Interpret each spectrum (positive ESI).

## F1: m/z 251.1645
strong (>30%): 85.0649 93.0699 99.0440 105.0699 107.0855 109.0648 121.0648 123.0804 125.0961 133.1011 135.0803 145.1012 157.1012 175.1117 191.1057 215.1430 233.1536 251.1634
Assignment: Ion formula C15H23O3+; adduct and structure open. Retention time: 7.0 min.
Fragment ions: 85.0649 C5H9O+; 93.0699 C7H9+; 99.0440 C5H7O2+; 105.0699 C8H9+; 107.0855 C8H11+; 109.0648 C7H9O+; 157.1012 C12H13+ loss of C3H10O3; 175.1117 C12H15O+ loss of C3H8O2; 215.1430 C15H19O+ loss of 2 H2O; 233.1536 C15H21O2+ loss of H2O; 251.1634 C15H23O3+ (precursor)

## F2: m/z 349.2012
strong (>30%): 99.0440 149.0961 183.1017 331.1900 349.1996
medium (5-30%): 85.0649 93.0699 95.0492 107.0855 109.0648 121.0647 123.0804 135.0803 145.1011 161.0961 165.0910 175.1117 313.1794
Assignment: Ion formula C20H29O5+; adduct and structure open. Retention time: 7.1 min.
Fragment ions: 85.0649 C5H9O+; 93.0699 C7H9+; 95.0492 C6H7O+; 99.0440 C5H7O2+; 107.0855 C8H11+; 109.0648 C7H9O+; 161.0961 C11H13O+; 165.0910 C10H13O2+; 175.1117 C12H15O+; 183.1017 C10H15O3+; 313.1794 C20H25O3+ loss of 2 H2O; 331.1900 C20H27O4+ loss of H2O; 349.1996 C20H29O5+ (precursor)

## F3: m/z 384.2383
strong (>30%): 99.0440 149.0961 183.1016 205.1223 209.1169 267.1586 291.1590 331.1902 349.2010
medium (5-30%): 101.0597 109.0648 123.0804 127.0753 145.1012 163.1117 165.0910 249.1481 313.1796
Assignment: Ion C20H34NO6+, likely [M+NH4]+ of C20H30O6; structure open. Retention time: 7.1 min.
Fragment ions: 99.0440 C5H7O2+; 101.0597 C5H9O2+; 109.0648 C7H9O+; 127.0753 C7H11O2+; 163.1117 C11H15O+; 165.0910 C10H13O2+; 183.1016 C10H15O3+; 205.1223 C13H17O2+; 209.1169 C12H17O3+; 249.1481 C15H21O3+; 267.1586 C15H23O4+; 291.1590 C17H23O4+ loss of C3H11NO2; 313.1796 C20H25O3+ loss of H9NO3; 331.1902 C20H27O4+ loss of 2 H2O + NH3; 349.2010 C20H29O5+ loss of H2O + NH3

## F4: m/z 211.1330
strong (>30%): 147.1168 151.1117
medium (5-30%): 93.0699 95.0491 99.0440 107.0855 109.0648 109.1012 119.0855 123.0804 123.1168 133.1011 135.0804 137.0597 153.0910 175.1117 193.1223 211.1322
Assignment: Ion formula C12H19O3+; adduct and structure open. Retention time: 7.1 min.
Fragment ions: 93.0699 C7H9+; 95.0491 C6H7O+; 99.0440 C5H7O2+; 107.0855 C8H11+; 109.0648 C7H9O+; 109.1012 C8H13+; 119.0855 C9H11+ loss of C3H8O3; 123.1168 C9H15+ loss of C3H4O3; 137.0597 C8H9O2+ loss of C4H10O; 147.1168 C11H15+ loss of CH2O2 + H2O; 151.1117 C10H15O+ loss of C2H4O2; 153.0910 C9H13O2+ loss of C3H6O; 175.1117 C12H15O+ loss of 2 H2O; 193.1223 C12H17O2+ loss of H2O; 211.1322 C12H19O3+ (precursor)

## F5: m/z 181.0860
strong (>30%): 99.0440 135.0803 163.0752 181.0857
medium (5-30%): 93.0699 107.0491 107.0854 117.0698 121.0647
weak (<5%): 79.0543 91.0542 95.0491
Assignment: Ion formula C10H13O3+; adduct and structure open. Retention time: 7.1 min.
Fragment ions: 79.0543 C6H7+; 91.0542 C7H7+ loss of C3H6O3; 93.0699 C7H9+ loss of C3H4O3; 95.0491 C6H7O+ loss of C4H6O2; 99.0440 C5H7O2+ loss of C5H6O; 107.0491 C7H7O+ loss of C3H6O2; 107.0854 C8H11+ loss of C2H2O3; 117.0698 C9H9+ loss of CH2O2 + H2O; 163.0752 C10H11O2+ loss of H2O; 181.0857 C10H13O3+ (precursor)

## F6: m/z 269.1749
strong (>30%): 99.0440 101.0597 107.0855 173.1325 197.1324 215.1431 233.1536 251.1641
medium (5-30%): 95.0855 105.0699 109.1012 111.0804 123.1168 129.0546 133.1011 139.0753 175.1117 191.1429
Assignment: Ion formula C15H25O4+; adduct and structure open. Retention time: 7.1 min.
Fragment ions: 95.0855 C7H11+; 99.0440 C5H7O2+; 101.0597 C5H9O2+; 105.0699 C8H9+; 107.0855 C8H11+; 109.1012 C8H13+; 111.0804 C7H11O+; 123.1168 C9H15+; 129.0546 C6H9O3+; 139.0753 C8H11O2+; 173.1325 C13H17+ loss of C2H8O4; 175.1117 C12H15O+ loss of C3H10O3; 191.1429 C13H19O+ loss of C2H6O3; 197.1324 C15H17+ loss of H8O4; 215.1431 C15H19O+ loss of 3 H2O; 233.1536 C15H21O2+ loss of 2 H2O; 251.1641 C15H23O3+ loss of H2O

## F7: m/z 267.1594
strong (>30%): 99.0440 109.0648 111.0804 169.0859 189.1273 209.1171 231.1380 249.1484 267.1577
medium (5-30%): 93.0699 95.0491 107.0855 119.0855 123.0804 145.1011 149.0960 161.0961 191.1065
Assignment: Ion formula C15H23O4+; adduct and structure open. Retention time: 7.1 min.
Fragment ions: 93.0699 C7H9+; 95.0491 C6H7O+; 99.0440 C5H7O2+; 107.0855 C8H11+; 109.0648 C7H9O+; 111.0804 C7H11O+; 119.0855 C9H11+; 161.0961 C11H13O+; 169.0859 C9H13O3+ loss of C6H10O; 189.1273 C13H17O+ loss of C2H6O3; 191.1065 C12H15O2+ loss of C3H8O2; 209.1171 C12H17O3+ loss of C3H6O; 231.1380 C15H19O2+ loss of 2 H2O; 249.1484 C15H21O3+ loss of H2O; 267.1577 C15H23O4+ (precursor)

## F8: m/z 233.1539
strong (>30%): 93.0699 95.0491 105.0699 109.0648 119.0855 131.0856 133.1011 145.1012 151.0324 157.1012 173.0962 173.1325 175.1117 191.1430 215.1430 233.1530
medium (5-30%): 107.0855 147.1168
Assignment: Ion formula C15H21O2+; adduct and structure open. Retention time: 7.1 min.
Fragment ions: 93.0699 C7H9+; 95.0491 C6H7O+; 105.0699 C8H9+; 107.0855 C8H11+; 109.0648 C7H9O+; 119.0855 C9H11+; 131.0856 C10H11+; 147.1168 C11H15+ loss of C4H6O2; 157.1012 C12H13+ loss of C3H8O2; 173.0962 C12H13O+ loss of C3H8O; 173.1325 C13H17+ loss of C2H4O2; 175.1117 C12H15O+ loss of C3H6O; 191.1430 C13H19O+ loss of C2H2O; 215.1430 C15H19O+ loss of H2O; 233.1530 C15H21O2+ (precursor)

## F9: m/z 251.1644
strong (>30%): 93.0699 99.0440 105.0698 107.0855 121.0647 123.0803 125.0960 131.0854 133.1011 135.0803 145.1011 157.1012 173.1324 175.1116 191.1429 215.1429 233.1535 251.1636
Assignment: Ion formula C15H23O3+; adduct and structure open. Retention time: 7.1 min.
Fragment ions: 93.0699 C7H9+; 99.0440 C5H7O2+; 105.0698 C8H9+; 107.0855 C8H11+; 131.0854 C10H11+; 157.1012 C12H13+ loss of C3H10O3; 173.1324 C13H17+ loss of C2H6O3; 175.1116 C12H15O+ loss of C3H8O2; 191.1429 C13H19O+ loss of C2H4O2; 215.1429 C15H19O+ loss of 2 H2O; 233.1535 C15H21O2+ loss of H2O; 251.1636 C15H23O3+ (precursor)

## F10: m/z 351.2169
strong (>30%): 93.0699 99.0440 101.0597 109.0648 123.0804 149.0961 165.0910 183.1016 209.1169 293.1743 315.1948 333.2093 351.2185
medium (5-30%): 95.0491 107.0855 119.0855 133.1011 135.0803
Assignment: Ion formula C20H31O5+; adduct and structure open. Retention time: 7.1 min.
Fragment ions: 93.0699 C7H9+; 95.0491 C6H7O+; 99.0440 C5H7O2+; 101.0597 C5H9O2+; 107.0855 C8H11+; 109.0648 C7H9O+; 119.0855 C9H11+; 165.0910 C10H13O2+; 183.1016 C10H15O3+; 209.1169 C12H17O3+; 293.1743 C17H25O4+ loss of C3H6O; 315.1948 C20H27O3+ loss of 2 H2O; 351.2185 C20H31O5+ (precursor)

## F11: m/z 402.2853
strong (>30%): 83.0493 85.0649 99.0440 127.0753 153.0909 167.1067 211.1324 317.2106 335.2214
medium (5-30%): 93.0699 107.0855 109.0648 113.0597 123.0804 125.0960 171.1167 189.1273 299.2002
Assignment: Ion C21H40NO6+, likely [M+NH4]+ of C21H36O6; structure open. Retention time: 7.1 min.
Fragment ions: 83.0493 C5H7O+; 85.0649 C5H9O+; 93.0699 C7H9+; 99.0440 C5H7O2+; 107.0855 C8H11+; 109.0648 C7H9O+; 113.0597 C6H9O2+; 127.0753 C7H11O2+; 153.0909 C9H13O2+; 167.1067 C10H15O2+; 171.1167 C13H15+; 189.1273 C13H17O+; 211.1324 C12H19O3+; 299.2002 C20H27O2+; 317.2106 C20H29O3+ loss of CH11NO3; 335.2214 C20H31O4+ loss of CH9NO2

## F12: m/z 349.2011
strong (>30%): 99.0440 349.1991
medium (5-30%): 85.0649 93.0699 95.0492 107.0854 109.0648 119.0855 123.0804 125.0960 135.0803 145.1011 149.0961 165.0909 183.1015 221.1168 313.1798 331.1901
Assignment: Ion formula C20H29O5+; adduct and structure open. Retention time: 7.2 min.
Fragment ions: 85.0649 C5H9O+; 93.0699 C7H9+; 95.0492 C6H7O+; 99.0440 C5H7O2+; 107.0854 C8H11+; 109.0648 C7H9O+; 119.0855 C9H11+; 165.0909 C10H13O2+; 183.1015 C10H15O3+; 221.1168 C13H17O3+; 313.1798 C20H25O3+ loss of 2 H2O; 331.1901 C20H27O4+ loss of H2O; 349.1991 C20H29O5+ (precursor)

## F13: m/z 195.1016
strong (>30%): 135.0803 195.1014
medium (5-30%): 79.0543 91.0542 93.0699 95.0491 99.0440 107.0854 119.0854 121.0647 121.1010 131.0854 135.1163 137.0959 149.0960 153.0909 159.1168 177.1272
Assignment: Ion formula C11H15O3+; adduct and structure open. Retention time: 7.2 min.
Fragment ions: 79.0543 C6H7+; 91.0542 C7H7+; 93.0699 C7H9+; 95.0491 C6H7O+; 99.0440 C5H7O2+ loss of C6H8O; 107.0854 C8H11+ loss of C3H4O3; 119.0854 C9H11+ loss of C2H4O3; 131.0854 C10H11+ loss of CH2O2 + H2O; 137.0959 C9H13O+ loss of C2H2O2; 153.0909 C9H13O2+ loss of C2H2O; 195.1014 C11H15O3+ (precursor)

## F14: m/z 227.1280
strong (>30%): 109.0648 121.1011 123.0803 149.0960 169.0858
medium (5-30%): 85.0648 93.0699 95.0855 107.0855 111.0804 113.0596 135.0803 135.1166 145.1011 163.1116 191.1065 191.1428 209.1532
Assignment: Ion formula C12H19O4+; adduct and structure open. Retention time: 7.2 min.
Fragment ions: 85.0648 C5H9O+; 93.0699 C7H9+; 95.0855 C7H11+; 107.0855 C8H11+; 109.0648 C7H9O+; 111.0804 C7H11O+; 113.0596 C6H9O2+; 135.1166 C10H15+ loss of C2H4O4; 163.1116 C11H15O+ loss of CH2O2 + H2O; 169.0858 C9H13O3+ loss of C3H6O; 191.1065 C12H15O2+ loss of 2 H2O

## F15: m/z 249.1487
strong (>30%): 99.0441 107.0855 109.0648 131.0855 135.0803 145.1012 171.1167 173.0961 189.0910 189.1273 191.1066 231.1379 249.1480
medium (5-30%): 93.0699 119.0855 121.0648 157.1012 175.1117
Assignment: Ion formula C15H21O3+; adduct and structure open. Likely class: Prenol lipids. Retention time: 7.2 min.
Fragment ions: 93.0699 C7H9+; 99.0441 C5H7O2+; 107.0855 C8H11+; 109.0648 C7H9O+; 119.0855 C9H11+; 131.0855 C10H11+; 157.1012 C12H13+ loss of C3H8O3; 171.1167 C13H15+ loss of C2H6O3; 173.0961 C12H13O+ loss of C3H8O2; 175.1117 C12H15O+ loss of C3H6O2; 189.0910 C12H13O2+ loss of C3H8O; 189.1273 C13H17O+ loss of C2H4O2; 191.1066 C12H15O2+ loss of C3H6O; 231.1379 C15H19O2+ loss of H2O; 249.1480 C15H21O3+ (precursor)

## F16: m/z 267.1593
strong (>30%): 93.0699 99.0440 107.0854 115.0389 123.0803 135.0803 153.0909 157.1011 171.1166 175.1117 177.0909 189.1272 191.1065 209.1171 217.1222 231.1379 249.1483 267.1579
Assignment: Ion formula C15H23O4+; adduct and structure open. Retention time: 7.2 min.
Fragment ions: 93.0699 C7H9+; 99.0440 C5H7O2+; 107.0854 C8H11+; 115.0389 C5H7O3+; 153.0909 C9H13O2+; 157.1011 C12H13+; 171.1166 C13H15+ loss of C2H8O4; 175.1117 C12H15O+ loss of C3H8O3; 177.0909 C11H13O2+ loss of C4H10O2; 189.1272 C13H17O+ loss of C2H6O3; 191.1065 C12H15O2+ loss of C3H8O2; 209.1171 C12H17O3+ loss of C3H6O; 217.1222 C14H17O2+ loss of CH6O2; 231.1379 C15H19O2+ loss of 2 H2O; 249.1483 C15H21O3+ loss of H2O; 267.1579 C15H23O4+ (precursor)

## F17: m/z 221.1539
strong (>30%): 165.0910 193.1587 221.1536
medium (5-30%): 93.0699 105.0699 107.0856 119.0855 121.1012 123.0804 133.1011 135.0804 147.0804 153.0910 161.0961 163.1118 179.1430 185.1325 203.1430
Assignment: Ion C14H21O2+, likely [M+H]+ of C14H20O2; structure open. Retention time: 7.2 min.
Fragment ions: 93.0699 C7H9+; 105.0699 C8H9+; 107.0856 C8H11+; 119.0855 C9H11+; 147.0804 C10H11O+ loss of C4H10O; 153.0910 C9H13O2+ loss of C5H8; 161.0961 C11H13O+ loss of C3H8O; 163.1118 C11H15O+ loss of C3H6O; 165.0910 C10H13O2+ loss of C4H8; 179.1430 C12H19O+ loss of C2H2O; 185.1325 C14H17+ loss of 2 H2O; 193.1587 C13H21O+ loss of CO; 203.1430 C14H19O+ loss of H2O; 221.1536 C14H21O2+ (precursor)

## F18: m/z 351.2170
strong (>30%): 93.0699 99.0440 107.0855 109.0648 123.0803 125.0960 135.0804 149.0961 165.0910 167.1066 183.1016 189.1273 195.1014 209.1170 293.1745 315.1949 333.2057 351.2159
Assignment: Ion formula C20H31O5+; adduct and structure open. Retention time: 7.2 min.
Fragment ions: 93.0699 C7H9+; 99.0440 C5H7O2+; 107.0855 C8H11+; 109.0648 C7H9O+; 165.0910 C10H13O2+; 167.1066 C10H15O2+; 183.1016 C10H15O3+; 189.1273 C13H17O+; 195.1014 C11H15O3+; 209.1170 C12H17O3+; 293.1745 C17H25O4+ loss of C3H6O; 315.1949 C20H27O3+ loss of 2 H2O; 333.2057 C20H29O4+ loss of H2O; 351.2159 C20H31O5+ (precursor)

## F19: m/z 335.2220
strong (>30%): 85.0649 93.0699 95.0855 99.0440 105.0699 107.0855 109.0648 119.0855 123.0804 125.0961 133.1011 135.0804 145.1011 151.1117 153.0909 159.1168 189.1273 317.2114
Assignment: Ion formula C20H31O4+; adduct and structure open. Retention time: 7.2 min.
Fragment ions: 85.0649 C5H9O+; 93.0699 C7H9+; 95.0855 C7H11+; 99.0440 C5H7O2+; 105.0699 C8H9+; 107.0855 C8H11+; 109.0648 C7H9O+; 119.0855 C9H11+; 151.1117 C10H15O+; 153.0909 C9H13O2+; 159.1168 C12H15+; 189.1273 C13H17O+; 317.2114 C20H29O3+ loss of H2O

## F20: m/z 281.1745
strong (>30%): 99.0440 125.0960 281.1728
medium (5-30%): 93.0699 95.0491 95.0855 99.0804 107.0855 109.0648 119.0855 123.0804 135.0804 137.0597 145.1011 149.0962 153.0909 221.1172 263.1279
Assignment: Ion formula C16H25O4+; adduct and structure open. Retention time: 7.3 min.
Fragment ions: 93.0699 C7H9+; 95.0491 C6H7O+; 95.0855 C7H11+; 99.0440 C5H7O2+; 99.0804 C6H11O+; 107.0855 C8H11+; 109.0648 C7H9O+; 119.0855 C9H11+; 137.0597 C8H9O2+; 153.0909 C9H13O2+; 221.1172 C13H17O3+ loss of C3H8O; 281.1728 C16H25O4+ (precursor)

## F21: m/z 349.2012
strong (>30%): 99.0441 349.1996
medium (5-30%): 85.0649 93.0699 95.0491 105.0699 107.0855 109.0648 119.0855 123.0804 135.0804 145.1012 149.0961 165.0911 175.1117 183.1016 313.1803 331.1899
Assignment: Ion formula C20H29O5+; adduct and structure open. Retention time: 7.3 min.
Fragment ions: 85.0649 C5H9O+; 93.0699 C7H9+; 95.0491 C6H7O+; 99.0441 C5H7O2+; 105.0699 C8H9+; 107.0855 C8H11+; 109.0648 C7H9O+; 119.0855 C9H11+; 165.0911 C10H13O2+; 175.1117 C12H15O+; 183.1016 C10H15O3+; 313.1803 C20H25O3+ loss of 2 H2O; 331.1899 C20H27O4+ loss of H2O; 349.1996 C20H29O5+ (precursor)

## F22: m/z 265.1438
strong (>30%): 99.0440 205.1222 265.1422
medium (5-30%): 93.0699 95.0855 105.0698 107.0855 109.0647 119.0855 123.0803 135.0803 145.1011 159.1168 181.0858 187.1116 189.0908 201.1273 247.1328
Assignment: Ion formula C15H21O4+; adduct and structure open. Retention time: 7.3 min.
Fragment ions: 93.0699 C7H9+; 95.0855 C7H11+; 99.0440 C5H7O2+; 105.0698 C8H9+; 107.0855 C8H11+; 109.0647 C7H9O+; 119.0855 C9H11+; 159.1168 C12H15+; 181.0858 C10H13O3+ loss of C5H8O; 187.1116 C13H15O+ loss of C2H6O3; 189.0908 C12H13O2+ loss of C3H8O2; 201.1273 C14H17O+ loss of CH2O2 + H2O; 205.1222 C13H17O2+ loss of C2H4O2; 247.1328 C15H19O3+ loss of H2O; 265.1422 C15H21O4+ (precursor)

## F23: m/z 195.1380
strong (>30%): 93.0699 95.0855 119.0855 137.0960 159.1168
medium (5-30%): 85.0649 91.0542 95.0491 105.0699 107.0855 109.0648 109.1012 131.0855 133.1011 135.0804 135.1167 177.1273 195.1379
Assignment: Ion formula C12H19O2+; adduct and structure open. Retention time: 7.3 min.
Fragment ions: 85.0649 C5H9O+; 91.0542 C7H7+; 93.0699 C7H9+; 95.0491 C6H7O+; 95.0855 C7H11+; 105.0699 C8H9+ loss of C4H10O2; 107.0855 C8H11+ loss of C4H8O2; 109.0648 C7H9O+ loss of C5H10O; 109.1012 C8H13+ loss of C4H6O2; 119.0855 C9H11+ loss of C3H8O2; 131.0855 C10H11+ loss of C2H8O2; 135.1167 C10H15+ loss of C2H4O2; 137.0960 C9H13O+ loss of C3H6O; 159.1168 C12H15+ loss of 2 H2O; 177.1273 C12H17O+ loss of H2O; 195.1379 C12H19O2+ (precursor)

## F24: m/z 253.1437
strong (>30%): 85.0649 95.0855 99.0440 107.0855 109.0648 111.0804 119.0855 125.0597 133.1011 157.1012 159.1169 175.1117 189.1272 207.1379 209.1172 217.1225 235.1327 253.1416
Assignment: Not annotated. Retention time: 7.3 min.

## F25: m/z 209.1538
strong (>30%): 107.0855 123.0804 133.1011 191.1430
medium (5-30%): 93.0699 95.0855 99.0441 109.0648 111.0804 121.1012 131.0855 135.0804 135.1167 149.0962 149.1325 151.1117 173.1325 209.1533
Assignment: Ion formula C13H21O2+; adduct and structure open. Retention time: 7.3 min.
Fragment ions: 93.0699 C7H9+; 95.0855 C7H11+; 99.0441 C5H7O2+; 107.0855 C8H11+; 109.0648 C7H9O+; 111.0804 C7H11O+ loss of C6H10O; 131.0855 C10H11+ loss of C3H10O2; 135.1167 C10H15+ loss of C3H6O2; 149.1325 C11H17+ loss of C2H4O2; 151.1117 C10H15O+ loss of C3H6O; 173.1325 C13H17+ loss of 2 H2O; 191.1430 C13H19O+ loss of H2O; 209.1533 C13H21O2+ (precursor)

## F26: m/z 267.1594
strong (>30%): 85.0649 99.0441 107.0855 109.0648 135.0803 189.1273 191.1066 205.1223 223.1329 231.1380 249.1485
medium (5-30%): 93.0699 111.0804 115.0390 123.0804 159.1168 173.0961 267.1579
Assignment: Ion formula C15H23O4+; adduct and structure open. Retention time: 7.3 min.
Fragment ions: 85.0649 C5H9O+; 93.0699 C7H9+; 99.0441 C5H7O2+; 107.0855 C8H11+; 109.0648 C7H9O+; 111.0804 C7H11O+; 115.0390 C5H7O3+; 159.1168 C12H15+; 173.0961 C12H13O+ loss of C3H10O3; 189.1273 C13H17O+ loss of C2H6O3; 191.1066 C12H15O2+ loss of C3H8O2; 205.1223 C13H17O2+ loss of C2H6O2; 223.1329 C13H19O3+ loss of C2H4O; 231.1380 C15H19O2+ loss of 2 H2O; 249.1485 C15H21O3+ loss of H2O; 267.1579 C15H23O4+ (precursor)

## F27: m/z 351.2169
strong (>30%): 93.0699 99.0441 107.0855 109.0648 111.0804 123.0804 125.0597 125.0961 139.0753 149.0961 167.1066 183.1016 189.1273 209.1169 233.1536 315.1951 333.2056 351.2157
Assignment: Ion formula C20H31O5+; adduct and structure open. Retention time: 7.3 min.
Fragment ions: 93.0699 C7H9+; 99.0441 C5H7O2+; 107.0855 C8H11+; 109.0648 C7H9O+; 111.0804 C7H11O+; 125.0597 C7H9O2+; 139.0753 C8H11O2+; 167.1066 C10H15O2+; 183.1016 C10H15O3+; 189.1273 C13H17O+; 209.1169 C12H17O3+; 233.1536 C15H21O2+; 315.1951 C20H27O3+ loss of 2 H2O; 333.2056 C20H29O4+ loss of H2O; 351.2157 C20H31O5+ (precursor)

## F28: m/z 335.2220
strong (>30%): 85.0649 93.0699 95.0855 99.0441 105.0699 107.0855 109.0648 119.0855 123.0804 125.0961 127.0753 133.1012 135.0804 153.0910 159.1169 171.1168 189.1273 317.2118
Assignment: Ion formula C20H31O4+; adduct and structure open. Retention time: 7.3 min.
Fragment ions: 85.0649 C5H9O+; 93.0699 C7H9+; 95.0855 C7H11+; 99.0441 C5H7O2+; 105.0699 C8H9+; 107.0855 C8H11+; 109.0648 C7H9O+; 119.0855 C9H11+; 127.0753 C7H11O2+; 153.0910 C9H13O2+; 159.1169 C12H15+; 171.1168 C13H15+; 189.1273 C13H17O+; 317.2118 C20H29O3+ loss of H2O

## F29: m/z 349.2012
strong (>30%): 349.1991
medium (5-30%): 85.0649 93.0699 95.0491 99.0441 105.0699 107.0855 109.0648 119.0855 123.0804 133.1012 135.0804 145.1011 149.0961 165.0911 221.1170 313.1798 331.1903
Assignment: Ion formula C20H29O5+; adduct and structure open. Retention time: 7.4 min.
Fragment ions: 85.0649 C5H9O+; 93.0699 C7H9+; 95.0491 C6H7O+; 99.0441 C5H7O2+; 105.0699 C8H9+; 107.0855 C8H11+; 109.0648 C7H9O+; 119.0855 C9H11+; 165.0911 C10H13O2+; 221.1170 C13H17O3+; 313.1798 C20H25O3+ loss of 2 H2O; 331.1903 C20H27O4+ loss of H2O; 349.1991 C20H29O5+ (precursor)

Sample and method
Source given for the study: environmental samples
Instrument: Q Exactive
Preparation in this study: DOM solid-phase extracted on PPL cartridges, eluted with methanol; LC-MS on Q Exactive.
Sample: extract: PPL solid-phase extraction, methanol; material: seawater dissolved organic matter (PPL extract); setting: water depth 900 m
Study: DOM - Patagonia Fjord
Repository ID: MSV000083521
